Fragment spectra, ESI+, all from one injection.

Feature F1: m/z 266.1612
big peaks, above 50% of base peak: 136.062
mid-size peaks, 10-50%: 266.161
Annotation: Ion C12H20N5O2+, likely [M+H]+ of C12H19N5O2; structure open. (p = 0.99). CE 27.5.
Annotated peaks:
- 136.062 C5H6N5+ (C7H14O2 lost)
- 266.161 precursor

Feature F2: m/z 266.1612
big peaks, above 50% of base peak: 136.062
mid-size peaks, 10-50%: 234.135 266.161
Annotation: Ion C12H20N5O2+, likely [M+H]+ of C12H19N5O2; structure open. Class: Imidazopyrimidines. (p = 0.99). CE 27.5.
Annotated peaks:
- 136.062 C5H6N5+ (C7H14O2 lost)
- 234.135 C11H16N5O+ (CH4O lost)
- 266.161 precursor

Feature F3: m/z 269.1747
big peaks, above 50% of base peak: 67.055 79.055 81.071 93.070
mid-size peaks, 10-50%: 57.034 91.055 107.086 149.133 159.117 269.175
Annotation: The ion is C15H25O4+. (p = 1.00). CE 27.5.
Annotated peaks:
- 57.034 C3H5O+
- 67.055 C5H7+
- 79.055 C6H7+ (C9H18O4 lost)
- 81.071 C6H9+ (C9H16O4 lost)
- 91.055 C7H7+ (C8H18O4 lost)
- 93.070 C7H9+ (C8H16O4 lost)
- 107.086 C8H11+ (C7H14O4 lost)
- 149.133 C11H17+ (C4H8O4 lost)
- 159.117 C12H15+ (C3H10O4 lost)
- 269.175 precursor

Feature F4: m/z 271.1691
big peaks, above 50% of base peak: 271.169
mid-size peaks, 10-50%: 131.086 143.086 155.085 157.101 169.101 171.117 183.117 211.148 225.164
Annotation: The ion is C18H23O2+. (p = 1.00). CE 27.5.
Annotated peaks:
- 131.086 C10H11+ (C8H12O2 lost)
- 143.086 C11H11+ (C7H12O2 lost)
- 155.085 C12H11+ (C6H12O2 lost)
- 157.101 C12H13+ (C6H10O2 lost)
- 169.101 C13H13+ (C5H10O2 lost)
- 171.117 C13H15+ (C5H8O2 lost)
- 183.117 C14H15+ (C4H8O2 lost)
- 211.148 C16H19+ (C2H4O2 lost)
- 225.164 C17H21+ (CH2O2 lost)
- 271.169 precursor

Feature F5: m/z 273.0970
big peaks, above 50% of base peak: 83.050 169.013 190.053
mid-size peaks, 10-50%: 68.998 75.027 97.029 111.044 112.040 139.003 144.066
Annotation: The ion is C12H17O7+. (p = 0.99). CE 27.5.
Annotated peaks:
- 68.998 C3HO2+
- 83.050 C5H7O+ (C7H10O6 lost)
- 97.029 C5H5O2+ (C7H12O5 lost)
- 111.044 C6H7O2+ (C6H10O5 lost)
- 169.013 C7H5O5+ (C5H12O2 lost)

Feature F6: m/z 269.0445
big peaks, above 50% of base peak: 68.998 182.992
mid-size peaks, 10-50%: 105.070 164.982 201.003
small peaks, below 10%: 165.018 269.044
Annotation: No confident match or formula. CE 27.5.

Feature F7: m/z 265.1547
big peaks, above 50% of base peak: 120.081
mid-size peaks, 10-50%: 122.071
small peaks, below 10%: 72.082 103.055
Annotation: [M+H]+, C14H20N2O3, CC(C)C(NC(=O)C(N)Cc1ccccc1)C(=O)O, Phenylalanylvaline [level 2]. CE 27.5.
Annotated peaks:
- 72.082 C4H10N+ valine immonium
- 103.055 C8H7+ (C6H14N2O3 lost)
- 120.081 C8H10N+ phenylalanine immonium

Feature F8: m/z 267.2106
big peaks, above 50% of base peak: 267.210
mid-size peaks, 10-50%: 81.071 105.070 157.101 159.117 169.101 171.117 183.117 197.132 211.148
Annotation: The ion is C20H27+. (p = 1.00). CE 27.5.
Annotated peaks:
- 81.071 C6H9+ (C14H18 lost)
- 105.070 C8H9+ (C12H18 lost)
- 157.101 C12H13+ (C8H14 lost)
- 159.117 C12H15+ (C8H12 lost)
- 169.101 C13H13+ (C7H14 lost)
- 171.117 C13H15+ (C7H12 lost)
- 183.117 C14H15+ (C6H12 lost)
- 197.132 C15H17+ (C5H10 lost)
- 211.148 C16H19+ (C4H8 lost)
- 267.210 precursor

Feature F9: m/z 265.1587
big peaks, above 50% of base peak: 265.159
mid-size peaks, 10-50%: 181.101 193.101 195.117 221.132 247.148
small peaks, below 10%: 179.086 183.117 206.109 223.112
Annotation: The ion is C19H21O+. (p = 1.00). CE 27.5.
Annotated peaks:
- 179.086 C14H11+ (C5H10O lost)
- 181.101 C14H13+ (C5H8O lost)
- 183.117 C14H15+ (C5H6O lost)
- 193.101 C15H13+ (C4H8O lost)
- 195.117 C15H15+ (C4H6O lost)
- 206.109 C16H14+•
- 221.132 C17H17+ (C2H4O lost)
- 223.112 C16H15O+ (C3H6 lost)
- 247.148 C19H19+ (H2O lost)
- 265.159 precursor

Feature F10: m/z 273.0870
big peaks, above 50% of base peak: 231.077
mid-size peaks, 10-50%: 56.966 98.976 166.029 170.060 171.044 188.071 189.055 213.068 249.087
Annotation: Best formula C14H12N2O4 as [M+H]+; not identified further. CE 27.5.
Annotated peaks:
- 170.060 C11H8NO+ (C3H5NO3 lost)
- 171.044 C11H7O2+ (C3H6N2O2 lost)
- 188.071 C11H10NO2+ (C3H3NO2 lost)
- 189.055 C11H9O3+ (C3H4N2O lost)
- 231.077 C12H11N2O3+ (C2H2O lost)

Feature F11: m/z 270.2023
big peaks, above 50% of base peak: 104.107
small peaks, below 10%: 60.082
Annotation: Unassigned. CE 27.5.

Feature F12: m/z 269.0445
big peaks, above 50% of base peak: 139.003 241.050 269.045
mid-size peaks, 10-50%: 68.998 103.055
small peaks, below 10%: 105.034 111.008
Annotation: Ion C15H9O5+, likely [M+H]+ of C15H8O5; structure open. (p = 0.95). CE 27.5.
Annotated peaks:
- 68.998 C3HO2+
- 105.034 C7H5O+ (C8H4O4 lost)
- 111.008 C5H3O3+ (C10H6O2 lost)
- 241.050 C14H9O4+ (CO lost)
- 269.045 precursor
Possible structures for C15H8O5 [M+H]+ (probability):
- 7-hydroxy-2-phenylchromene-4,5,6-trione, O=C1C(=O)c2c(oc(-c3ccccc3)cc2=O)C=C1O 10%
- O=C1C=C(O)c2c(oc(-c3ccccc3)cc2=O)C1=O (in silico) 10%
- not listed 80%

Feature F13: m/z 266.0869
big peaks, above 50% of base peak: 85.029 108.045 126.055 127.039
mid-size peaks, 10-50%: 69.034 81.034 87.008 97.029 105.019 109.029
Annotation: Ion formula probably C9H16NO8+. (p = 0.82). CE 27.5.
Annotated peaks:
- 69.034 C4H5O+ (C5H11NO7 lost)
- 81.034 C5H5O+ (C4H11NO7 lost)
- 85.029 C4H5O2+ (C5H11NO6 lost)
- 87.008 C3H3O3+ (C6H13NO5 lost)
- 97.029 C5H5O2+ (C4H11NO6 lost)
- 105.019 C3H5O4+ (C6H11NO4 lost)
- 108.045 C6H6NO+ (C3H10O7 lost)
- 109.029 C6H5O2+ (C3H11NO6 lost)
- 126.055 C6H8NO2+ (C3H8O6 lost)
- 127.039 C6H7O3+ (C3H9NO5 lost)

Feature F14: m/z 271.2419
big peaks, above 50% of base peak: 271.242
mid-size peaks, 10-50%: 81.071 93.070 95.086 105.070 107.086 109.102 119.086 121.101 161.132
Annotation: The ion is C20H31+. (p = 1.00). CE 27.5.
Annotated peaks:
- 81.071 C6H9+ (C14H22 lost)
- 93.070 C7H9+ (C13H22 lost)
- 95.086 C7H11+ (C13H20 lost)
- 105.070 C8H9+ (C12H22 lost)
- 107.086 C8H11+ (C12H20 lost)
- 109.102 C8H13+ (C12H18 lost)
- 119.086 C9H11+ (C11H20 lost)
- 121.101 C9H13+ (C11H18 lost)
- 161.132 C12H17+ (C8H14 lost)
- 271.242 precursor

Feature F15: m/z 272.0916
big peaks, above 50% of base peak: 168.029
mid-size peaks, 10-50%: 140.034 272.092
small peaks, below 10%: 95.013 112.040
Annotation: Ion C15H14NO4+, likely [M+H]+ of C15H13NO4; structure open. (p = 0.98). CE 27.5.
Annotated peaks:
- 95.013 C5H3O2+ (C10H11NO2 lost)
- 112.040 C5H6NO2+ (C10H8O2 lost)
- 140.034 C6H6NO3+ (C9H8O lost)
- 168.029 C7H6NO4+ (C8H8 lost)
- 272.092 precursor

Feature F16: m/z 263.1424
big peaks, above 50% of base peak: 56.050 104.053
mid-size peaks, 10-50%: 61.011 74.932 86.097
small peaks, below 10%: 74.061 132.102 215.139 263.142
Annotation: Ion C11H23N2O3S+, likely [M+H]+ of C11H22N2O3S; structure open. (p = 0.99). CE 27.5.
Annotated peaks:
- 56.050 C3H6N+
- 61.011 C2H5S+
- 74.061 C3H8NO+ (C8H15NO2S lost)
- 86.097 C5H12N+ (C6H11NO3S lost)
- 104.053 C4H10NS+ (C7H13NO3 lost)
- 132.102 C6H14NO2+ (C5H9NOS lost)
- 215.139 C10H19N2O3+ (CH4S lost)
- 263.142 precursor
Possible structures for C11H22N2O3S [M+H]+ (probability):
- methionylisoleucine, CCC(C)C(NC(=O)C(N)CCSC)C(=O)O 30%
- Met-Leu, CSCCC(N)C(=O)NC(CC(C)C)C(=O)O 17%
- not listed 53%

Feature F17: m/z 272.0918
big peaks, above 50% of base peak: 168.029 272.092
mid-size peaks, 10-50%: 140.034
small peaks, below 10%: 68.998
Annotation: Ion C15H14NO4+, likely [M+H]+ of C15H13NO4; structure open. (p = 0.98). CE 27.5.
Annotated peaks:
- 68.998 C3HO2+
- 140.034 C6H6NO3+ (C9H8O lost)
- 168.029 C7H6NO4+ (C8H8 lost)
- 272.092 precursor

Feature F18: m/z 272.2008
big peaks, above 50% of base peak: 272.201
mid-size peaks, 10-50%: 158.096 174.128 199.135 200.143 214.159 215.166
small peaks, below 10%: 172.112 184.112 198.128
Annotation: Ion formula probably C18H26NO+. (p = 0.84). CE 27.5.
Annotated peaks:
- 158.096 C11H12N+ (C7H14O lost)
- 172.112 C12H14N+ (C6H12O lost)
- 174.128 C12H16N+ (C6H10O lost)
- 184.112 C13H14N+ (C5H12O lost)
- 198.128 C14H16N+ (C4H10O lost)
- 199.135 C14H17N+•
- 200.143 C14H18N+ (C4H8O lost)
- 214.159 C15H20N+ (C3H6O lost)
- 215.166 C15H21N+•
- 272.201 precursor

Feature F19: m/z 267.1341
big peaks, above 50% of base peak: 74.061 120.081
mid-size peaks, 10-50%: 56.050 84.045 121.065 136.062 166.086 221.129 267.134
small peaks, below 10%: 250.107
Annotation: [M+H]+ of C13H18N2O4: H-Thr-Phe-OH, CC(O)C(N)C(=O)NC(Cc1ccccc1)C(=O)O, or an isomer much like it. (p = 0.90). CE 27.5.
Annotated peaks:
- 56.050 C3H6N+
- 74.061 C3H8NO+ (C10H11NO3 lost)
- 84.045 C4H6NO+ (C9H13NO3 lost)
- 120.081 C8H10N+ (C5H9NO4 lost)
- 121.065 C8H9O+ (C5H10N2O3 lost)
- 166.086 C9H12NO2+ (C4H7NO2 lost)
- 221.129 C12H17N2O2+ (CH2O2 lost)
- 250.107 C13H16NO4+ (NH3 lost)
- 267.134 precursor
Possible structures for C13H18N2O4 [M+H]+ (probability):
- H-Thr-Phe-OH, CC(O)C(N)C(=O)NC(Cc1ccccc1)C(=O)O 90%
- not listed 10%

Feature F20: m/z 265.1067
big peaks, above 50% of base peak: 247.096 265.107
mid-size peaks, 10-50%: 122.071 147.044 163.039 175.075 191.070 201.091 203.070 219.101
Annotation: Ion C14H17O5+, likely [M+H]+ of C14H16O5; structure open. (p = 0.94). CE 27.5.
Annotated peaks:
- 147.044 C9H7O2+ (C5H10O3 lost)
- 163.039 C9H7O3+ (C5H10O2 lost)
- 175.075 C11H11O2+ (C3H6O3 lost)
- 191.070 C11H11O3+ (C3H6O2 lost)
- 201.091 C13H13O2+ (CH2O2 + H2O lost)
- 203.070 C12H11O3+ (C2H6O2 lost)
- 219.101 C13H15O3+ (CH2O2 lost)
- 247.096 C14H15O4+ (H2O lost)
- 265.107 precursor

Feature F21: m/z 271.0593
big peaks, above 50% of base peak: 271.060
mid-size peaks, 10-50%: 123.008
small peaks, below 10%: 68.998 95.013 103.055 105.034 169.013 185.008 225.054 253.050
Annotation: The ion is C15H11O5+. (p = 1.00). CE 27.5.
Annotated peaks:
- 68.998 C3HO2+
- 95.013 C5H3O2+ (C10H8O3 lost)
- 103.055 C8H7+ (C7H4O5 lost)
- 105.034 C7H5O+ (C8H6O4 lost)
- 169.013 C7H5O5+ (C8H6 lost)
- 225.054 C14H9O3+ (CH2O2 lost)
- 253.050 C15H9O4+ (H2O lost)
- 271.060 precursor

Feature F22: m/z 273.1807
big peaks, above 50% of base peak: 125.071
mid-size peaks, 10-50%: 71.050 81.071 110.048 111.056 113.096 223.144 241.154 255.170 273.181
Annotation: Ion C13H25N2O4+, likely [M+H]+ of C13H24N2O4; structure open. (p = 0.85). CE 27.5.
Annotated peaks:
- 71.050 C4H7O+
- 81.071 C6H9+ (C7H16N2O4 lost)
- 110.048 C5H6N2O+•
- 111.056 C5H7N2O+ (C8H18O3 lost)
- 113.096 C7H13O+ (C6H12N2O3 lost)
- 125.071 C6H9N2O+ (C7H16O3 lost)
- 223.144 C12H19N2O2+ (CH6O2 lost)
- 241.154 C12H21N2O3+ (CH4O lost)
- 255.170 C13H23N2O3+ (H2O lost)
- 273.181 precursor

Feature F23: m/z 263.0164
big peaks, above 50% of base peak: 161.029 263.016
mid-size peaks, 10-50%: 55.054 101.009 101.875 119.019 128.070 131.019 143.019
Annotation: Unassigned. CE 27.5.

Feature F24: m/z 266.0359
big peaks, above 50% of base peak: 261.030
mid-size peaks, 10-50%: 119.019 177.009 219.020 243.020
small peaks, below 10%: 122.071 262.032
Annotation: Not annotated. CE 27.5.

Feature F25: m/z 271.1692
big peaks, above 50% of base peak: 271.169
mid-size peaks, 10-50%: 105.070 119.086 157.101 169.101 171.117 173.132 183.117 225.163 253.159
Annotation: The ion is C18H23O2+. (p = 1.00). CE 27.5.
Annotated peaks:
- 105.070 C8H9+ (C10H14O2 lost)
- 119.086 C9H11+ (C9H12O2 lost)
- 157.101 C12H13+ (C6H10O2 lost)
- 169.101 C13H13+ (C5H10O2 lost)
- 171.117 C13H15+ (C5H8O2 lost)
- 173.132 C13H17+ (C5H6O2 lost)
- 183.117 C14H15+ (C4H8O2 lost)
- 225.163 C17H21+ (CH2O2 lost)
- 253.159 C18H21O+ (H2O lost)
- 271.169 precursor

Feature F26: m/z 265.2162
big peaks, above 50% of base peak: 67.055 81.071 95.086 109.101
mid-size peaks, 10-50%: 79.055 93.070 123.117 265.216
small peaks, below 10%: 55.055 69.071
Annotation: The ion is C17H29O2+. (p = 1.00). CE 27.5.
Annotated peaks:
- 55.055 C4H7+
- 67.055 C5H7+ (C12H22O2 lost)
- 69.071 C5H9+ (C12H20O2 lost)
- 79.055 C6H7+ (C11H22O2 lost)
- 81.071 C6H9+ (C11H20O2 lost)
- 93.070 C7H9+ (C10H20O2 lost)
- 95.086 C7H11+ (C10H18O2 lost)
- 109.101 C8H13+ (C9H16O2 lost)
- 123.117 C9H15+ (C8H14O2 lost)
- 265.216 precursor

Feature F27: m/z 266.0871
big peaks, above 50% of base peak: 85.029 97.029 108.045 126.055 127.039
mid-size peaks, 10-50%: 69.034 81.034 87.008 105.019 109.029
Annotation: Ion C9H16NO8+, likely [M+H]+ of C9H15NO8; structure open. (p = 0.79). CE 27.5.
Annotated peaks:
- 69.034 C4H5O+ (C5H11NO7 lost)
- 81.034 C5H5O+ (C4H11NO7 lost)
- 85.029 C4H5O2+ (C5H11NO6 lost)
- 87.008 C3H3O3+ (C6H13NO5 lost)
- 97.029 C5H5O2+ (C4H11NO6 lost)
- 105.019 C3H5O4+ (C6H11NO4 lost)
- 108.045 C6H6NO+ (C3H10O7 lost)
- 109.029 C6H5O2+ (C3H11NO6 lost)
- 126.055 C6H8NO2+ (C3H8O6 lost)
- 127.039 C6H7O3+ (C3H9NO5 lost)
Possible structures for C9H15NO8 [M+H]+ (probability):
- NC1OC(COC(=O)CC(=O)O)C(O)C(O)C1O (in silico) 10%
- NC1C(O)OC(COC(=O)CC(=O)O)C(O)C1O (in silico) 3%
- not listed 87%

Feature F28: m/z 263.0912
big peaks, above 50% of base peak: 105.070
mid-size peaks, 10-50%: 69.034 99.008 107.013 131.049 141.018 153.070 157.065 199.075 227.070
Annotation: The ion is C14H15O5+. (p = 0.99). CE 27.5.
Annotated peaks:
- 69.034 C4H5O+ (C10H10O4 lost)
- 99.008 C4H3O3+ (C10H12O2 lost)
- 105.070 C8H9+ (C6H6O5 lost)
- 131.049 C9H7O+ (C5H8O4 lost)
- 141.018 C6H5O4+ (C8H10O lost)
- 153.070 C12H9+ (C2H6O5 lost)
- 157.065 C11H9O+ (C3H6O4 lost)
- 199.075 C13H11O2+ (CH2O2 + H2O lost)
- 227.070 C14H11O3+ (2 H2O lost)

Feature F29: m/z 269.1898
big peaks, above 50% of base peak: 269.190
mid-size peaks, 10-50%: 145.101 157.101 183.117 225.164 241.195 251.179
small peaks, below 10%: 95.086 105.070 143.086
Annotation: The ion is C19H25O+. (p = 1.00). CE 27.5.
Annotated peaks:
- 95.086 C7H11+ (C12H14O lost)
- 105.070 C8H9+ (C11H16O lost)
- 143.086 C11H11+ (C8H14O lost)
- 145.101 C11H13+ (C8H12O lost)
- 157.101 C12H13+ (C7H12O lost)
- 183.117 C14H15+ (C5H10O lost)
- 225.164 C17H21+ (C2H4O lost)
- 241.195 C18H25+ (CO lost)
- 251.179 C19H23+ (H2O lost)
- 269.190 precursor

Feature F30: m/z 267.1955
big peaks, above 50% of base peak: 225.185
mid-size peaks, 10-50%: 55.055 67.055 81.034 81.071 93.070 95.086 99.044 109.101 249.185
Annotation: The ion is C16H27O3+. (p = 0.99). CE 27.5.
Annotated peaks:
- 55.055 C4H7+
- 67.055 C5H7+
- 81.034 C5H5O+ (C11H22O2 lost)
- 81.071 C6H9+ (C10H18O3 lost)
- 93.070 C7H9+ (C9H18O3 lost)
- 95.086 C7H11+ (C9H16O3 lost)
- 99.044 C5H7O2+ (C11H20O lost)
- 109.101 C8H13+ (C8H14O3 lost)
- 225.185 C14H25O2+ (C2H2O lost)
- 249.185 C16H25O2+ (H2O lost)

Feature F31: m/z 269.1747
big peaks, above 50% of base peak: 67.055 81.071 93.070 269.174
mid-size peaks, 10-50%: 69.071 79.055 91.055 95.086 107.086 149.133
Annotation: The ion is C15H25O4+. (p = 1.00). CE 27.5.
Annotated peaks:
- 67.055 C5H7+
- 69.071 C5H9+
- 79.055 C6H7+ (C9H18O4 lost)
- 81.071 C6H9+ (C9H16O4 lost)
- 91.055 C7H7+ (C8H18O4 lost)
- 93.070 C7H9+ (C8H16O4 lost)
- 95.086 C7H11+ (C8H14O4 lost)
- 107.086 C8H11+ (C7H14O4 lost)
- 149.133 C11H17+ (C4H8O4 lost)
- 269.174 precursor

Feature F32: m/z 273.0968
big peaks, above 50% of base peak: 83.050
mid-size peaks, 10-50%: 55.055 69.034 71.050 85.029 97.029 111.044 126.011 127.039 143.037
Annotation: The ion is C12H17O7+. (p = 0.99). CE 27.5.
Annotated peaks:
- 55.055 C4H7+
- 69.034 C4H5O+
- 71.050 C4H7O+
- 83.050 C5H7O+ (C7H10O6 lost)
- 85.029 C4H5O2+ (C8H12O5 lost)
- 97.029 C5H5O2+ (C7H12O5 lost)
- 111.044 C6H7O2+ (C6H10O5 lost)
- 127.039 C6H7O3+ (C6H10O4 lost)

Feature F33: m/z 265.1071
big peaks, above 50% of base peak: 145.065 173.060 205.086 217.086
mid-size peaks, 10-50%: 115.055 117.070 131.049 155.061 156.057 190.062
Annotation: The ion is C14H17O5+. (p = 1.00). CE 27.5.
Annotated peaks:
- 115.055 C9H7+ (C5H10O5 lost)
- 117.070 C9H9+ (C5H8O5 lost)
- 131.049 C9H7O+ (C5H10O4 lost)
- 145.065 C10H9O+ (C4H8O4 lost)
- 156.057 C11H8O+•
- 173.060 C11H9O2+ (C3H8O3 lost)
- 190.062 C11H10O3+•
- 205.086 C12H13O3+ (C2H4O2 lost)
- 217.086 C13H13O3+ (CH4O2 lost)

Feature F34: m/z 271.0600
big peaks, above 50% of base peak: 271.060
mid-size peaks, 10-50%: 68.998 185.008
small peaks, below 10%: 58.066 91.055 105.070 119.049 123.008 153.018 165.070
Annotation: The ion is C15H11O5+. (p = 1.00). CE 27.5.
Annotated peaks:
- 68.998 C3HO2+
- 91.055 C7H7+ (C8H4O5 lost)
- 119.049 C8H7O+ (C7H4O4 lost)
- 153.018 C7H5O4+ (C8H6O lost)
- 165.070 C13H9+ (C2H2O5 lost)
- 271.060 precursor

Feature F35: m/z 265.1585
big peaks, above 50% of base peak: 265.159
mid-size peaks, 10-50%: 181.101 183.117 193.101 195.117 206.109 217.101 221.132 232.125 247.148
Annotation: The ion is C19H21O+. (p = 1.00). CE 27.5.
Annotated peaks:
- 181.101 C14H13+ (C5H8O lost)
- 183.117 C14H15+ (C5H6O lost)
- 193.101 C15H13+ (C4H8O lost)
- 195.117 C15H15+ (C4H6O lost)
- 206.109 C16H14+•
- 217.101 C17H13+ (C2H8O lost)
- 221.132 C17H17+ (C2H4O lost)
- 232.125 C18H16+•
- 247.148 C19H19+ (H2O lost)
- 265.159 precursor

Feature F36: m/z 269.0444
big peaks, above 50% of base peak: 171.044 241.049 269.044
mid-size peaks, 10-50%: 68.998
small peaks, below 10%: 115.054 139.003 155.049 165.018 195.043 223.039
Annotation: Ion C15H9O5+, likely [M+H]+ of C15H8O5; structure open. (p = 0.89). CE 27.5.
Annotated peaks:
- 68.998 C3HO2+
- 155.049 C11H7O+ (C4H2O4 lost)
- 165.018 C8H5O4+ (C7H4O lost)
- 171.044 C11H7O2+ (C4H2O3 lost)
- 241.049 C14H9O4+ (CO lost)
- 269.044 precursor
Possible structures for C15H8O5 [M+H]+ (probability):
- 7-hydroxy-2-phenylchromene-4,5,6-trione, O=C1C(=O)c2c(oc(-c3ccccc3)cc2=O)C=C1O 7%
- O=C1C=C(O)c2c(oc(-c3ccccc3)cc2=O)C1=O (in silico) 6%
- 3-hydroxy-2-phenylchromene-4,5,6-trione, O=C1C=Cc2oc(-c3ccccc3)c(O)c(=O)c2C1=O 3%
- O=C1C=C(c2coc3ccccc3c2=O)C(=O)C=C1O (in silico) 3%
- not listed 81%

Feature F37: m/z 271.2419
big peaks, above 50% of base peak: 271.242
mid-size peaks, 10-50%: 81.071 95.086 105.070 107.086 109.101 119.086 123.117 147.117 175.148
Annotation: The ion is C20H31+. (p = 1.00). CE 27.5.
Annotated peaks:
- 81.071 C6H9+ (C14H22 lost)
- 95.086 C7H11+ (C13H20 lost)
- 105.070 C8H9+ (C12H22 lost)
- 107.086 C8H11+ (C12H20 lost)
- 109.101 C8H13+ (C12H18 lost)
- 119.086 C9H11+ (C11H20 lost)
- 123.117 C9H15+ (C11H16 lost)
- 147.117 C11H15+ (C9H16 lost)
- 175.148 C13H19+ (C7H12 lost)
- 271.242 precursor

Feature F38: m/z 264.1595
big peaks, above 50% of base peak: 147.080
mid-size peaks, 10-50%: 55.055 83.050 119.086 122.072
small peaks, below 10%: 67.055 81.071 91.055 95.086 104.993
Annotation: Ion C15H22NO3+, likely [M+NH4]+ of C15H18O3; structure open. (p = 0.97). CE 27.5.
Annotated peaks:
- 55.055 C4H7+
- 67.055 C5H7+ (C10H15NO3 lost)
- 81.071 C6H9+ (C9H13NO3 lost)
- 83.050 C5H7O+ (C10H15NO2 lost)
- 91.055 C7H7+ (C8H15NO3 lost)
- 95.086 C7H11+ (C8H11NO3 lost)
- 119.086 C9H11+ (C6H11NO3 lost)
- 147.080 C10H11O+ (C5H11NO2 lost)

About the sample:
Species named by the depositors: Scutellaria barbata
MS platform: Q Exactive
Data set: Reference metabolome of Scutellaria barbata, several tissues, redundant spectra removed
